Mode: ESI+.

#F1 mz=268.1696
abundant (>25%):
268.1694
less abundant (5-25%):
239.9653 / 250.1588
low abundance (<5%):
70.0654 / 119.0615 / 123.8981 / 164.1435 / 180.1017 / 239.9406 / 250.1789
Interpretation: Likely formula C18H21NO ([M+H]+, ion C18H22NO+). Elutes at 193 s.
Structure candidates for C18H21NO [M+H]+, most likely first: Azacyclonol, OC(c1ccccc1)(c1ccccc1)C1CCNCC1: 0.33; Pipradrol, OC(c1ccccc1)(c1ccccc1)C1CCCCN1: 0.11; none of these: 0.56
Assigned peaks: 70.0654 C4H8N+; 250.1588 C18H20N+ (H2O lost); 268.1694 precursor

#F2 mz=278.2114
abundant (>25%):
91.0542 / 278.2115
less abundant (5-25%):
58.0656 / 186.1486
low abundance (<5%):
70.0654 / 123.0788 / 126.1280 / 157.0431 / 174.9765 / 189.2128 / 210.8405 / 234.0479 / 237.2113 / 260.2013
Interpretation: Likely formula C17H28NO2 ([M]+, ion C17H28NO2+). Elutes at 191 s.
Structure candidates, most likely first: C[N+](C)(CCCCCCCC(=O)O)Cc1ccccc1 as [M]+ (in silico): 0.18; 10-(benzylamino)decanoic acid, O=C(O)CCCCCCCCCNCc1ccccc1 as [M+H]+: 0.04; none of these: 0.78
Assigned peaks: 58.0656 C3H8N+; 70.0654 C4H8N+; 91.0542 C7H7+; 186.1486 C10H20NO2+ (C7H8 lost); 278.2115 precursor

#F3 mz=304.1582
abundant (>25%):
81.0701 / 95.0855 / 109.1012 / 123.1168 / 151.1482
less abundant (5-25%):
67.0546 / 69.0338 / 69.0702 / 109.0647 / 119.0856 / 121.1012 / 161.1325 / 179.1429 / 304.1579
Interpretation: Composition C14H26NO4S+; not identified further. Elutes at 197 s.
Assigned peaks: 67.0546 C5H7+; 69.0338 C4H5O+; 69.0702 C5H9+; 81.0701 C6H9+; 95.0855 C7H11+; 109.0647 C7H9O+; 109.1012 C8H13+; 119.0856 C9H11+; 121.1012 C9H13+; 123.1168 C9H15+; 151.1482 C11H19+; 161.1325 C12H17+; 179.1429 C12H19O+; 304.1579 precursor

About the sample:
Source given for the study: environmental samples
Instrument: Q Exactive
Method: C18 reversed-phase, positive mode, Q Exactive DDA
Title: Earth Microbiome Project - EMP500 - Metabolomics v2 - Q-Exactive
